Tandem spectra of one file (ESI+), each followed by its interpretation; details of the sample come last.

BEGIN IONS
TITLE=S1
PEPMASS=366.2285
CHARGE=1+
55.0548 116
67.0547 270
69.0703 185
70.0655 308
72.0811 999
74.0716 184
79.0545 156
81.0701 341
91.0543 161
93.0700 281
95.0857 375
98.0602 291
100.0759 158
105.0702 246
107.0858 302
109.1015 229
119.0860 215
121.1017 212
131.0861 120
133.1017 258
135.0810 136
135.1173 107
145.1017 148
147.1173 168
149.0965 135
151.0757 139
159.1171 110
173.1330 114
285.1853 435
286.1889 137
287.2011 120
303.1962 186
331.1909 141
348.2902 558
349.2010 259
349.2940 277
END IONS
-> The ion is C20H32NO5+. Observed at 237 s.
Fragment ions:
349.2010 C20H29O5+ (NH3 lost)
331.1909 C20H27O4+ (H2O + NH3 lost)
303.1962 C19H27O3+ (CH5NO2 lost)
287.2011 C19H27O2+ (CH5NO3 lost)
285.1853 C19H25O2+ (CH7NO3 lost)
173.1330 C13H17+ (C7H15NO5 lost)
159.1171 C12H15+
151.0757 C9H11O2+
149.0965 C10H13O+
147.1173 C11H15+
145.1017 C11H13+
135.1173 C10H15+
135.0810 C9H11O+
133.1017 C10H13+
131.0861 C10H11+
119.0860 C9H11+
109.1015 C8H13+
107.0858 C8H11+
105.0702 C8H9+
95.0857 C7H11+
93.0700 C7H9+
91.0543 C7H7+
81.0701 C6H9+
79.0545 C6H7+
69.0703 C5H9+
67.0547 C5H7+
55.0548 C4H7+

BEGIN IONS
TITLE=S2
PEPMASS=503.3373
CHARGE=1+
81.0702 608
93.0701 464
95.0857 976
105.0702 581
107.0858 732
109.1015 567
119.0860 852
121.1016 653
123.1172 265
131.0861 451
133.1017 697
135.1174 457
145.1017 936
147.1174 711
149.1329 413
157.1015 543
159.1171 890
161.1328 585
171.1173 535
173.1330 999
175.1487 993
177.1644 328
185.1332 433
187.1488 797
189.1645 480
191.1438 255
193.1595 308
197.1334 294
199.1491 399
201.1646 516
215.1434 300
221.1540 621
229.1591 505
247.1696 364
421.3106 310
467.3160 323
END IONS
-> Level 3: C30H46O6 | [M+H]+ | ilexgeninA or isomer | CC1CCC2(C(=O)O)CCC3(C)C(=CCC4C5(C)CCC(O)C(C)(C(=O)O)C5CCC43C)C2C1(C)O. Belongs to Prenol lipids. Observed at 238 s.
Fragment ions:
467.3160 C30H43O4+ (2 H2O lost)
421.3106 C29H41O2+ (CH6O4 lost)
247.1696 C16H23O2+
221.1540 C14H21O2+
201.1646 C15H21+
199.1491 C15H19+
193.1595 C13H21O+
189.1645 C14H21+
187.1488 C14H19+
185.1332 C14H17+
177.1644 C13H21+
175.1487 C13H19+
173.1330 C13H17+
171.1173 C13H15+
161.1328 C12H17+
159.1171 C12H15+
157.1015 C12H13+
149.1329 C11H17+
147.1174 C11H15+
145.1017 C11H13+
135.1174 C10H15+
133.1017 C10H13+
131.0861 C10H11+
119.0860 C9H11+
109.1015 C8H13+
107.0858 C8H11+
105.0702 C8H9+
95.0857 C7H11+
93.0701 C7H9+
81.0702 C6H9+

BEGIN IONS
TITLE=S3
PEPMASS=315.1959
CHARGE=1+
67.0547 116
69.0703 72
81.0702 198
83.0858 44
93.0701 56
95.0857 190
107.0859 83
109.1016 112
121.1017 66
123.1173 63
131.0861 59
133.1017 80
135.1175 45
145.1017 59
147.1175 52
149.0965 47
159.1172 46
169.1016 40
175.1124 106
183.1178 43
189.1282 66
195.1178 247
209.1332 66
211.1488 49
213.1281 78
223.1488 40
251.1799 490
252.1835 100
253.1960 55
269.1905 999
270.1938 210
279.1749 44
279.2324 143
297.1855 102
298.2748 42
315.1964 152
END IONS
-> The ion is C20H27O3+. Class: Prenol lipids. Observed at 240 s.
Fragment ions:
315.1964 C20H27O3+ (precursor)
297.1855 C20H25O2+ (H2O lost)
279.1749 C20H23O+ (2 H2O lost)
269.1905 C19H25O+ (CH2O2 lost)
253.1960 C19H25+ (CH2O3 lost)
251.1799 C19H23+ (CH2O2 + H2O lost)
213.1281 C15H17O+ (C5H10O2 lost)
211.1488 C16H19+ (C4H8O3 lost)
209.1332 C16H17+ (C4H10O3 lost)
195.1178 C15H15+ (C5H12O3 lost)
189.1282 C13H17O+ (C7H10O2 lost)
183.1178 C14H15+ (C6H12O3 lost)
175.1124 C12H15O+ (C8H12O2 lost)
159.1172 C12H15+ (C8H12O3 lost)
149.0965 C10H13O+ (C10H14O2 lost)
147.1175 C11H15+ (C9H12O3 lost)
145.1017 C11H13+ (C9H14O3 lost)
135.1175 C10H15+ (C10H12O3 lost)
133.1017 C10H13+ (C10H14O3 lost)
131.0861 C10H11+ (C10H16O3 lost)
123.1173 C9H15+ (C11H12O3 lost)
109.1016 C8H13+
107.0859 C8H11+
95.0857 C7H11+
93.0701 C7H9+
83.0858 C6H11+
81.0702 C6H9+
69.0703 C5H9+
67.0547 C5H7+

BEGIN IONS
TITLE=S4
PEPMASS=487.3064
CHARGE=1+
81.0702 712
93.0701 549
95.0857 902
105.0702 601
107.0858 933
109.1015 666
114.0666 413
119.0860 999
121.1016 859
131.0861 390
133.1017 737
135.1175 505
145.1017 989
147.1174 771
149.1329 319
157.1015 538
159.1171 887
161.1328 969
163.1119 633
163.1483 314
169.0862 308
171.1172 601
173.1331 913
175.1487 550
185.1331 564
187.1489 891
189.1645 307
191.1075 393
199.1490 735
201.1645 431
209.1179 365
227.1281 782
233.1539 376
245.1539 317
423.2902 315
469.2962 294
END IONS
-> The ion is best explained as C29H43O6+. Observed at 245 s.
Fragment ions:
469.2962 C29H41O5+ (H2O lost)
423.2902 C28H39O3+ (CH2O2 + H2O lost)
245.1539 C16H21O2+
233.1539 C15H21O2+
227.1281 C12H19O4+
209.1179 C12H17O3+
201.1645 C15H21+
199.1490 C15H19+
191.1075 C12H15O2+
189.1645 C14H21+
187.1489 C14H19+
185.1331 C14H17+
175.1487 C13H19+
173.1331 C13H17+
171.1172 C13H15+
169.0862 C9H13O3+
163.1483 C12H19+
163.1119 C11H15O+
161.1328 C12H17+
159.1171 C12H15+
157.1015 C12H13+
149.1329 C11H17+
147.1174 C11H15+
145.1017 C11H13+
135.1175 C10H15+
133.1017 C10H13+
131.0861 C10H11+
119.0860 C9H11+
109.1015 C8H13+
107.0858 C8H11+
105.0702 C8H9+
95.0857 C7H11+
93.0701 C7H9+
81.0702 C6H9+

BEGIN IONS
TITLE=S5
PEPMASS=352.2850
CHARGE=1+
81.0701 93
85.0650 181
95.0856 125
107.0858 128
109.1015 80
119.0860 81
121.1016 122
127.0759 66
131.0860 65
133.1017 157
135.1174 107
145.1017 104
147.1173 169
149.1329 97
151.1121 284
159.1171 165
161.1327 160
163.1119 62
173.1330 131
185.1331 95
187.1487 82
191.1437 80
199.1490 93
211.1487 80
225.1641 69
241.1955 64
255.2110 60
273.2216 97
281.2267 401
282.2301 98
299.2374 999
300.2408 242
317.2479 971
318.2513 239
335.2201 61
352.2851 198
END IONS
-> C21H38NO3+; most likely C21H34O3 as [M+NH4]+. No structure assigned. Class: Steroids and steroid derivatives. Observed at 250 s.
Structure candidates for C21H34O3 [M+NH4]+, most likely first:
0.14 5alpha-pregnan-3alpha,11beta-diol-20-one, CC(=O)C1CCC2C3CCC4CC(O)CCC4(C)C3C(O)CC12C
0.10 CC(=O)C1CCC2C3CC(O)C4CC(O)CCC4(C)C3CCC12C
0.04 3alpha,12alpha-Dihydroxy-5beta-pregnan-20-one, CC(=O)C1CCC2C3CCC4CC(O)CCC4(C)C3CC(O)C12C
0.04 CC(=O)C1(O)CCC2C3CCC4CC(O)CCC4(C)C3CCC21C
0.68 other
Fragment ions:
352.2851 C21H38NO3+ (precursor)
317.2479 C21H33O2+ (H2O + NH3 lost)
299.2374 C21H31O+ (2 H2O + NH3 lost)
281.2267 C21H29+ (H9NO3 lost)
273.2216 C19H29O+ (C2H9NO2 lost)
255.2110 C19H27+ (C2H11NO3 lost)
241.1955 C18H25+ (C3H13NO3 lost)
191.1437 C13H19O+ (C8H19NO2 lost)
187.1487 C14H19+ (C7H19NO3 lost)
185.1331 C14H17+ (C7H21NO3 lost)
173.1330 C13H17+ (C8H21NO3 lost)
163.1119 C11H15O+ (C10H23NO2 lost)
161.1327 C12H17+ (C9H21NO3 lost)
159.1171 C12H15+ (C9H23NO3 lost)
151.1121 C10H15O+
149.1329 C11H17+
147.1173 C11H15+
145.1017 C11H13+
135.1174 C10H15+
133.1017 C10H13+
131.0860 C10H11+
127.0759 C7H11O2+
119.0860 C9H11+
109.1015 C8H13+
107.0858 C8H11+
95.0856 C7H11+
85.0650 C5H9O+
81.0701 C6H9+

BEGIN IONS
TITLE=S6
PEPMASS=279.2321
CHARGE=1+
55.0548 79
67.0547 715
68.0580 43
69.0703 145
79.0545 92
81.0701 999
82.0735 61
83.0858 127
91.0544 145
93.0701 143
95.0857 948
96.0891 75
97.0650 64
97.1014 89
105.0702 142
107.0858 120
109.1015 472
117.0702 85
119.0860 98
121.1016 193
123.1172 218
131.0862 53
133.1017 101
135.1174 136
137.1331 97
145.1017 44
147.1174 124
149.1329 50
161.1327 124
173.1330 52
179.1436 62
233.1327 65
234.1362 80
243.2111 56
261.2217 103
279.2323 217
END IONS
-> The ion is C18H31O2+. Class: Fatty Acyls. Observed at 250 s.
Fragment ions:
279.2323 C18H31O2+ (precursor)
261.2217 C18H29O+ (H2O lost)
243.2111 C18H27+ (2 H2O lost)
179.1436 C12H19O+ (C6H12O lost)
161.1327 C12H17+ (C6H14O2 lost)
149.1329 C11H17+ (C7H14O2 lost)
147.1174 C11H15+ (C7H16O2 lost)
145.1017 C11H13+ (C7H18O2 lost)
137.1331 C10H17+ (C8H14O2 lost)
135.1174 C10H15+ (C8H16O2 lost)
133.1017 C10H13+ (C8H18O2 lost)
131.0862 C10H11+ (C8H20O2 lost)
123.1172 C9H15+ (C9H16O2 lost)
119.0860 C9H11+ (C9H20O2 lost)
117.0702 C9H9+ (C9H22O2 lost)
109.1015 C8H13+ (C10H18O2 lost)
107.0858 C8H11+ (C10H20O2 lost)
105.0702 C8H9+ (C10H22O2 lost)
97.1014 C7H13+ (C11H18O2 lost)
97.0650 C6H9O+ (C12H22O lost)
95.0857 C7H11+ (C11H20O2 lost)
93.0701 C7H9+ (C11H22O2 lost)
91.0544 C7H7+ (C11H24O2 lost)
83.0858 C6H11+ (C12H20O2 lost)
81.0701 C6H9+ (C12H22O2 lost)
79.0545 C6H7+
69.0703 C5H9+
67.0547 C5H7+
55.0548 C4H7+

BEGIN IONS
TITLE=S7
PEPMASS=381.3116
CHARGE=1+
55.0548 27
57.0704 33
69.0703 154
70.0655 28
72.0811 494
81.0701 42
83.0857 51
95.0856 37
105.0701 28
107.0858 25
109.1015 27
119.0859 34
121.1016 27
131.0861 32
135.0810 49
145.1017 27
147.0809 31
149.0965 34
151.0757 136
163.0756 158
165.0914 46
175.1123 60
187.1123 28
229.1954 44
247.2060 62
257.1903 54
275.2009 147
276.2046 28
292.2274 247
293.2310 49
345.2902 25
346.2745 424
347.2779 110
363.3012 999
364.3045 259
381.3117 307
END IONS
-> C22H41N2O3+; most likely C22H40N2O3 as [M+H]+. No structure assigned. Observed at 252 s.
Fragment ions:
381.3117 C22H41N2O3+ (precursor)
363.3012 C22H39N2O2+ (H2O lost)
346.2745 C22H36NO2+ (H2O + NH3 lost)
292.2274 C18H30NO2+ (C4H11NO lost)
247.2060 C17H27O+ (C5H14N2O2 lost)
175.1123 C12H15O+
165.0914 C10H13O2+
163.0756 C10H11O2+
151.0757 C9H11O2+
135.0810 C9H11O+
83.0857 C6H11+
81.0701 C6H9+
72.0811 C4H10N+
69.0703 C5H9+

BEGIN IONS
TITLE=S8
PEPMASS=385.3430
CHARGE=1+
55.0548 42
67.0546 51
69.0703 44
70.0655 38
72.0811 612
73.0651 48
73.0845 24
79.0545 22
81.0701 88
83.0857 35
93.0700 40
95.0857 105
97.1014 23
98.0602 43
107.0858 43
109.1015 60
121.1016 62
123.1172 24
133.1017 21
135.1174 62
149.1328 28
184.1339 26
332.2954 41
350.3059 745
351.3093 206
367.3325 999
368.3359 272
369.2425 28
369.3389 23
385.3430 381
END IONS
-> C22H45N2O3+; most likely C22H44N2O3 as [M+H]+. No structure assigned. Observed at 253 s.
Fragment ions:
385.3430 C22H45N2O3+ (precursor)
367.3325 C22H43N2O2+ (H2O lost)
350.3059 C22H40NO2+ (H2O + NH3 lost)
332.2954 C22H38NO+ (2 H2O + NH3 lost)
135.1174 C10H15+
109.1015 C8H13+
107.0858 C8H11+
98.0602 C5H8NO+
95.0857 C7H11+
81.0701 C6H9+
73.0651 C4H9O+
72.0811 C4H10N+
69.0703 C5H9+
67.0546 C5H7+
55.0548 C4H7+

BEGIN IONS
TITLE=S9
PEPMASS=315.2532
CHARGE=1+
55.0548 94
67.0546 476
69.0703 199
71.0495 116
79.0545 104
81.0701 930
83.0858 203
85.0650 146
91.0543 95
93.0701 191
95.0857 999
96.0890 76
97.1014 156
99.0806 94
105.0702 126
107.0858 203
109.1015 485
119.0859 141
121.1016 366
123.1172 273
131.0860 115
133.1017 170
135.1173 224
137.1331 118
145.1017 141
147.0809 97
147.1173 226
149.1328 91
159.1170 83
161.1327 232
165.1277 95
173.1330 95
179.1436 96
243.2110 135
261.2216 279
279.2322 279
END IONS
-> C18H35O4+; most likely C18H34O4 as [M+H]+. No structure assigned. Observed at 257 s.
Structure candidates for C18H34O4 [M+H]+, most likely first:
0.10 18-hydroxy-(9,10)-epoxy-octadecanoate, O=C(O)CCCCCCCC1OC1CCCCCCCCO
0.90 other
Fragment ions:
279.2322 C18H31O2+ (2 H2O lost)
261.2216 C18H29O+ (3 H2O lost)
243.2110 C18H27+ (H8O4 lost)
173.1330 C13H17+ (C5H18O4 lost)
165.1277 C11H17O+ (C7H18O3 lost)
161.1327 C12H17+ (C6H18O4 lost)
159.1170 C12H15+ (C6H20O4 lost)
149.1328 C11H17+ (C7H18O4 lost)
147.1173 C11H15+ (C7H20O4 lost)
147.0809 C10H11O+ (C8H24O3 lost)
145.1017 C11H13+ (C7H22O4 lost)
137.1331 C10H17+ (C8H18O4 lost)
135.1173 C10H15+ (C8H20O4 lost)
133.1017 C10H13+ (C8H22O4 lost)
131.0860 C10H11+ (C8H24O4 lost)
123.1172 C9H15+ (C9H20O4 lost)
119.0859 C9H11+ (C9H24O4 lost)
109.1015 C8H13+
107.0858 C8H11+
105.0702 C8H9+
99.0806 C6H11O+
97.1014 C7H13+
95.0857 C7H11+
93.0701 C7H9+
91.0543 C7H7+
85.0650 C5H9O+
83.0858 C6H11+
81.0701 C6H9+
79.0545 C6H7+
71.0495 C4H7O+
69.0703 C5H9+
67.0546 C5H7+
55.0548 C4H7+

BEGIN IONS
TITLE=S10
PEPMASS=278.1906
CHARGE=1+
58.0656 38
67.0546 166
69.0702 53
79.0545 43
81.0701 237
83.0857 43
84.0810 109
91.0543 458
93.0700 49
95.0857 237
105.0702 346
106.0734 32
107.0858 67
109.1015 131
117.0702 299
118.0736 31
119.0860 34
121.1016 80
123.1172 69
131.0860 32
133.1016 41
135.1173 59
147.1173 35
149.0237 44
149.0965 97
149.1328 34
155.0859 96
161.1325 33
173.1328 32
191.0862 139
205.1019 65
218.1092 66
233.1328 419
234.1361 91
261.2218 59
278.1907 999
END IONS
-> Tentative: Amitriptyline (C20H23N, [M+H]+), CN(C)CCC=C1c2ccccc2CCc2ccccc21, or a close isomer. (Benzenoids > Dibenzocycloheptenes). Observed at 259 s.
Fragment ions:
278.1907 C20H24N+ (precursor)
233.1328 C18H17+ (C2H7N lost)
218.1092 C17H14+•
205.1019 C16H13+ (C4H11N lost)
191.0862 C15H11+ (C5H13N lost)
155.0859 C12H11+ (C8H13N lost)
117.0702 C9H9+ (C11H15N lost)
105.0702 C8H9+ (C12H15N lost)
91.0543 C7H7+ (C13H17N lost)
84.0810 C5H10N+ (C15H14 lost)
58.0656 C3H8N+

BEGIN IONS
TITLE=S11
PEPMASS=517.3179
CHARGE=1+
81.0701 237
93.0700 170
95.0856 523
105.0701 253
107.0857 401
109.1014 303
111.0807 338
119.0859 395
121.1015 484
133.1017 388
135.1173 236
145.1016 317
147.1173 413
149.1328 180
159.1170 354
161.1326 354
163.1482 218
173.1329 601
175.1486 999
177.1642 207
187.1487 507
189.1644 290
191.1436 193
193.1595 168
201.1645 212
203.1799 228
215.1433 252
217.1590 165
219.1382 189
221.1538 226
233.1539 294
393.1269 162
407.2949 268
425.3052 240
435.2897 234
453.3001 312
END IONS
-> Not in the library, but it fragments like ilexgeninA (CC1CCC2(C(=O)O)CCC3(C)C(=CCC4C5(C)CCC(O)C(C)(C(=O)O)C5CCC43C)C2C1(C)O) offset by +13.9793 = +O -H2. So [M+H]+ of C30H44O7. Reads as CH2 oxidized to a carbonyl. Treat the relationship as a lead only. Observed at 260 s.
Fragment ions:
453.3001 C29H41O4+ (CH2O2 + H2O lost)
435.2897 C29H39O3+ (CH6O4 lost)
407.2949 C28H39O2+ (C2H6O5 lost)
233.1539 C15H21O2+
221.1538 C14H21O2+
219.1382 C14H19O2+
215.1433 C15H19O+
201.1645 C15H21+
193.1595 C13H21O+
191.1436 C13H19O+
189.1644 C14H21+
187.1487 C14H19+
177.1642 C13H21+
175.1486 C13H19+
173.1329 C13H17+
163.1482 C12H19+
161.1326 C12H17+
159.1170 C12H15+
149.1328 C11H17+
147.1173 C11H15+
145.1016 C11H13+
135.1173 C10H15+
133.1017 C10H13+
119.0859 C9H11+
109.1014 C8H13+
107.0857 C8H11+
105.0701 C8H9+
95.0856 C7H11+
93.0700 C7H9+
81.0701 C6H9+

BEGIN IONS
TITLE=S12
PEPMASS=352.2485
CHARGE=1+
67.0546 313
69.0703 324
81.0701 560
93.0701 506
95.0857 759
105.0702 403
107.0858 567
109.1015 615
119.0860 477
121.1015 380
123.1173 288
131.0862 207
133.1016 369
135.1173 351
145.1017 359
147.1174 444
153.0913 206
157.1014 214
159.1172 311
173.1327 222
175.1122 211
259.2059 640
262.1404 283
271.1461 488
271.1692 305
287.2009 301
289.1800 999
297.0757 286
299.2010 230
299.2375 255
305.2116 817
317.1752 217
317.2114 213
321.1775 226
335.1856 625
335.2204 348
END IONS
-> C20H34NO4+; most likely C20H30O4 as [M+NH4]+. No structure assigned. Observed at 261 s.
Fragment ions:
317.2114 C20H29O3+ (H2O + NH3 lost)
305.2116 C19H29O3+ (CH5NO lost)
299.2010 C20H27O2+ (2 H2O + NH3 lost)
289.1800 C18H25O3+ (C2H9NO lost)
287.2009 C19H27O2+ (CH7NO2 lost)
271.1692 C18H23O2+ (C2H11NO2 lost)
259.2059 C18H27O+ (C2H7NO3 lost)
175.1122 C12H15O+ (C8H19NO3 lost)
173.1327 C13H17+ (C7H17NO4 lost)
159.1172 C12H15+ (C8H19NO4 lost)
157.1014 C12H13+ (C8H21NO4 lost)
153.0913 C9H13O2+ (C11H21NO2 lost)
147.1174 C11H15+
145.1017 C11H13+
135.1173 C10H15+
133.1016 C10H13+
131.0862 C10H11+
123.1173 C9H15+
119.0860 C9H11+
109.1015 C8H13+
107.0858 C8H11+
105.0702 C8H9+
95.0857 C7H11+
93.0701 C7H9+
81.0701 C6H9+
69.0703 C5H9+
67.0546 C5H7+

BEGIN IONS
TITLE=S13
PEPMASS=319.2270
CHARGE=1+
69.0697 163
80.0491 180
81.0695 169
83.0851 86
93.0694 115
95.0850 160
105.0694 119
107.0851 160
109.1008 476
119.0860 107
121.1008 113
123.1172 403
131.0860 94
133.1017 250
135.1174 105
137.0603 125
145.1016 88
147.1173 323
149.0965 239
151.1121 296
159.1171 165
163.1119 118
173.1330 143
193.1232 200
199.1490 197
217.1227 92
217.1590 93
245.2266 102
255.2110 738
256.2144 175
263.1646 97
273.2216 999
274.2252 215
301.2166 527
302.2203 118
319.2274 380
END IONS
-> The ion is C20H31O3+. Class: Prenol lipids. Observed at 264 s.
Fragment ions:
319.2274 C20H31O3+ (precursor)
301.2166 C20H29O2+ (H2O lost)
273.2216 C19H29O+ (CH2O2 lost)
263.1646 C16H23O3+ (C4H8 lost)
255.2110 C19H27+ (CH2O2 + H2O lost)
245.2266 C18H29+ (C2H2O3 lost)
217.1590 C15H21O+ (C5H10O2 lost)
217.1227 C14H17O2+ (C6H14O lost)
199.1490 C15H19+ (C5H12O3 lost)
193.1232 C12H17O2+ (C8H14O lost)
173.1330 C13H17+ (C7H14O3 lost)
163.1119 C11H15O+ (C9H16O2 lost)
159.1171 C12H15+ (C8H16O3 lost)
151.1121 C10H15O+ (C10H16O2 lost)
149.0965 C10H13O+ (C10H18O2 lost)
147.1173 C11H15+ (C9H16O3 lost)
145.1016 C11H13+ (C9H18O3 lost)
137.0603 C8H9O2+ (C12H22O lost)
135.1174 C10H15+ (C10H16O3 lost)
133.1017 C10H13+ (C10H18O3 lost)
131.0860 C10H11+ (C10H20O3 lost)
123.1172 C9H15+ (C11H16O3 lost)
119.0860 C9H11+
109.1008 C8H13+
107.0851 C8H11+
105.0694 C8H9+
95.0850 C7H11+
93.0694 C7H9+
83.0851 C6H11+
81.0695 C6H9+
69.0697 C5H9+

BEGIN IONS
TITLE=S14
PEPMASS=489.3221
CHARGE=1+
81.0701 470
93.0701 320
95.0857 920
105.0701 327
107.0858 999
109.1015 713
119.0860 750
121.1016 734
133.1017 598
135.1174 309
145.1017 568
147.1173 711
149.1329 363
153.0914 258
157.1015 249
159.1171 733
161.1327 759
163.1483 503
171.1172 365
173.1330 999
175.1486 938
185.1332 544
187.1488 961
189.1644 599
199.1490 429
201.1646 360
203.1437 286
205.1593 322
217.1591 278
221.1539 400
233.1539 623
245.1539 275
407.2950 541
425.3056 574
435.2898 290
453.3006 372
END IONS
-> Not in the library, but it fragments like ilexgeninA (CC1CCC2(C(=O)O)CCC3(C)C(=CCC4C5(C)CCC(O)C(C)(C(=O)O)C5CCC43C)C2C1(C)O) offset by -14.0157 = -CH2. That gives C29H44O6 ([M+H]+). The link is tentative. Observed at 265 s.
Fragment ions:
453.3006 C29H41O4+ (2 H2O lost)
425.3056 C28H41O3+ (CH2O2 + H2O lost)
407.2950 C28H39O2+ (CH6O4 lost)
233.1539 C15H21O2+
221.1539 C14H21O2+
205.1593 C14H21O+
201.1646 C15H21+
199.1490 C15H19+
189.1644 C14H21+
187.1488 C14H19+
185.1332 C14H17+
175.1486 C13H19+
173.1330 C13H17+
171.1172 C13H15+
163.1483 C12H19+
161.1327 C12H17+
159.1171 C12H15+
157.1015 C12H13+
149.1329 C11H17+
147.1173 C11H15+
145.1017 C11H13+
135.1174 C10H15+
133.1017 C10H13+
119.0860 C9H11+
109.1015 C8H13+
107.0858 C8H11+
105.0701 C8H9+
95.0857 C7H11+
93.0701 C7H9+
81.0701 C6H9+

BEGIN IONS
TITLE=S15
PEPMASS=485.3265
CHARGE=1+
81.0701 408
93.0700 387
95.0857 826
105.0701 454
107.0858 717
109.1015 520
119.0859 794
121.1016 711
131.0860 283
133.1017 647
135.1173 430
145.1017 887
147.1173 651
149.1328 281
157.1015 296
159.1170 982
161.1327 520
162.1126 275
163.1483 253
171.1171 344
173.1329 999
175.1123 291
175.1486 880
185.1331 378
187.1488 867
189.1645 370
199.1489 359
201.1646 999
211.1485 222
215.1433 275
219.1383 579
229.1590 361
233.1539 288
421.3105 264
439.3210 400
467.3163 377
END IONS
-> Level 3: related to the [M+H-H2O]+ ion of Asiatic Acid, CC1CCC2(C(=O)O)CCC3(C)C(=CCC4C5(C)CC(O)C(O)C(C)(CO)C5CCC43C)C2C1C, with +O -H2 (+13.9793 Da). That gives C30H45O5+. Probably CH2 oxidized to a carbonyl; the site is not known. The link is tentative. Observed at 267 s.
Fragment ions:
467.3163 C30H43O4+ (H2O lost)
439.3210 C29H43O3+ (CH2O2 lost)
421.3105 C29H41O2+ (CH2O2 + H2O lost)
233.1539 C15H21O2+
229.1590 C16H21O+
219.1383 C14H19O2+
215.1433 C15H19O+
201.1646 C15H21+
199.1489 C15H19+
189.1645 C14H21+
187.1488 C14H19+
175.1486 C13H19+
175.1123 C12H15O+
173.1329 C13H17+
171.1171 C13H15+
163.1483 C12H19+
161.1327 C12H17+
159.1170 C12H15+
157.1015 C12H13+
149.1328 C11H17+
147.1173 C11H15+
145.1017 C11H13+
135.1173 C10H15+
133.1017 C10H13+
131.0860 C10H11+
119.0859 C9H11+
109.1015 C8H13+
107.0858 C8H11+
105.0701 C8H9+
95.0857 C7H11+
93.0700 C7H9+
81.0701 C6H9+

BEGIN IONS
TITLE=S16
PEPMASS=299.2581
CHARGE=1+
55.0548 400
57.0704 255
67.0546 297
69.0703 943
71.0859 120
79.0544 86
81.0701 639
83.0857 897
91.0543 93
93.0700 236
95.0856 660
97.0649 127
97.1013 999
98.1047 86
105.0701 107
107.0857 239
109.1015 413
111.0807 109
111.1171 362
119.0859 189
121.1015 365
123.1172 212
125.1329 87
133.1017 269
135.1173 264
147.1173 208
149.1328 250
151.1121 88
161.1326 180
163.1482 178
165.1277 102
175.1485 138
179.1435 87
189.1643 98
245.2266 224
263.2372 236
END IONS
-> The ion is C18H35O3+. Observed at 269 s.
Fragment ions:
263.2372 C18H31O+ (2 H2O lost)
245.2266 C18H29+ (3 H2O lost)
163.1482 C12H19+ (C6H16O3 lost)
161.1326 C12H17+ (C6H18O3 lost)
151.1121 C10H15O+ (C8H20O2 lost)
149.1328 C11H17+ (C7H18O3 lost)
147.1173 C11H15+ (C7H20O3 lost)
135.1173 C10H15+ (C8H20O3 lost)
133.1017 C10H13+ (C8H22O3 lost)
125.1329 C9H17+ (C9H18O3 lost)
123.1172 C9H15+ (C9H20O3 lost)
119.0859 C9H11+ (C9H24O3 lost)
111.1171 C8H15+ (C10H20O3 lost)
111.0807 C7H11O+ (C11H24O2 lost)
109.1015 C8H13+ (C10H22O3 lost)
107.0857 C8H11+ (C10H24O3 lost)
105.0701 C8H9+ (C10H26O3 lost)
97.1013 C7H13+
97.0649 C6H9O+
95.0856 C7H11+
93.0700 C7H9+
91.0543 C7H7+
83.0857 C6H11+
81.0701 C6H9+
79.0544 C6H7+
71.0859 C5H11+
69.0703 C5H9+
67.0546 C5H7+
57.0704 C4H9+
55.0548 C4H7+

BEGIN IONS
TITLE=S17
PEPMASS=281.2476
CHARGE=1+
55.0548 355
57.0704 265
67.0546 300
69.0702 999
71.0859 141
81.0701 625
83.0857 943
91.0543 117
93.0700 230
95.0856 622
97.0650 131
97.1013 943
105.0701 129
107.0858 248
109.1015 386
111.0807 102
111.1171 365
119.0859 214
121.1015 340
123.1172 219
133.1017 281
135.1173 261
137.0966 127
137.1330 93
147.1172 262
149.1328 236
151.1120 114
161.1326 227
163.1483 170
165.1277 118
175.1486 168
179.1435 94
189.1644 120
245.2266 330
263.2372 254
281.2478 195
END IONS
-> The ion is C18H33O2+. Class: Fatty Acyls. Observed at 269 s.
Fragment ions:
281.2478 C18H33O2+ (precursor)
263.2372 C18H31O+ (H2O lost)
245.2266 C18H29+ (2 H2O lost)
179.1435 C12H19O+ (C6H14O lost)
165.1277 C11H17O+ (C7H16O lost)
163.1483 C12H19+ (C6H14O2 lost)
151.1120 C10H15O+ (C8H18O lost)
149.1328 C11H17+ (C7H16O2 lost)
147.1172 C11H15+ (C7H18O2 lost)
137.1330 C10H17+ (C8H16O2 lost)
137.0966 C9H13O+ (C9H20O lost)
135.1173 C10H15+ (C8H18O2 lost)
133.1017 C10H13+ (C8H20O2 lost)
123.1172 C9H15+ (C9H18O2 lost)
119.0859 C9H11+ (C9H22O2 lost)
111.1171 C8H15+ (C10H18O2 lost)
111.0807 C7H11O+ (C11H22O lost)
109.1015 C8H13+ (C10H20O2 lost)
107.0858 C8H11+ (C10H22O2 lost)
105.0701 C8H9+ (C10H24O2 lost)
97.1013 C7H13+ (C11H20O2 lost)
97.0650 C6H9O+ (C12H24O lost)
95.0856 C7H11+ (C11H22O2 lost)
93.0700 C7H9+ (C11H24O2 lost)
91.0543 C7H7+ (C11H26O2 lost)
83.0857 C6H11+ (C12H22O2 lost)
81.0701 C6H9+
71.0859 C5H11+
69.0702 C5H9+
67.0546 C5H7+
57.0704 C4H9+
55.0548 C4H7+

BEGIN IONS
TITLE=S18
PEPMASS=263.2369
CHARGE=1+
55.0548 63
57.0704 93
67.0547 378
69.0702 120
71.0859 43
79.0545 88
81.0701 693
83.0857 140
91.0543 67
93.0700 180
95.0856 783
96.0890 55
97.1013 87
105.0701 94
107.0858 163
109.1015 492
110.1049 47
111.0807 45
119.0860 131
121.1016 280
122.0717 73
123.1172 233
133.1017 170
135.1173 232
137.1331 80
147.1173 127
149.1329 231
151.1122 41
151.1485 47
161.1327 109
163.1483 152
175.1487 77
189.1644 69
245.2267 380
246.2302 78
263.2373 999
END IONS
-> The ion is C18H31O+. Class: Fatty Acyls. Co-elutes with S16, which gives this ion as a fragment: possibly formed in the source. Observed at 269 s.
Fragment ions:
263.2373 C18H31O+ (precursor)
245.2267 C18H29+ (H2O lost)
189.1644 C14H21+ (C4H10O lost)
175.1487 C13H19+ (C5H12O lost)
163.1483 C12H19+ (C6H12O lost)
161.1327 C12H17+ (C6H14O lost)
151.1485 C11H19+ (C7H12O lost)
151.1122 C10H15O+ (C8H16 lost)
149.1329 C11H17+ (C7H14O lost)
147.1173 C11H15+ (C7H16O lost)
137.1331 C10H17+ (C8H14O lost)
135.1173 C10H15+ (C8H16O lost)
133.1017 C10H13+ (C8H18O lost)
123.1172 C9H15+ (C9H16O lost)
119.0860 C9H11+ (C9H20O lost)
111.0807 C7H11O+ (C11H20 lost)
109.1015 C8H13+ (C10H18O lost)
107.0858 C8H11+ (C10H20O lost)
105.0701 C8H9+ (C10H22O lost)
97.1013 C7H13+ (C11H18O lost)
95.0856 C7H11+ (C11H20O lost)
93.0700 C7H9+ (C11H22O lost)
91.0543 C7H7+ (C11H24O lost)
83.0857 C6H11+ (C12H20O lost)
81.0701 C6H9+ (C12H22O lost)
79.0545 C6H7+ (C12H24O lost)
71.0859 C5H11+ (C13H20O lost)
69.0702 C5H9+ (C13H22O lost)
67.0547 C5H7+ (C13H24O lost)
57.0704 C4H9+
55.0548 C4H7+

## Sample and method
Organism or sample type: Mus musculus
Mass spectrometer: Q Exactive
Material: feces
Project: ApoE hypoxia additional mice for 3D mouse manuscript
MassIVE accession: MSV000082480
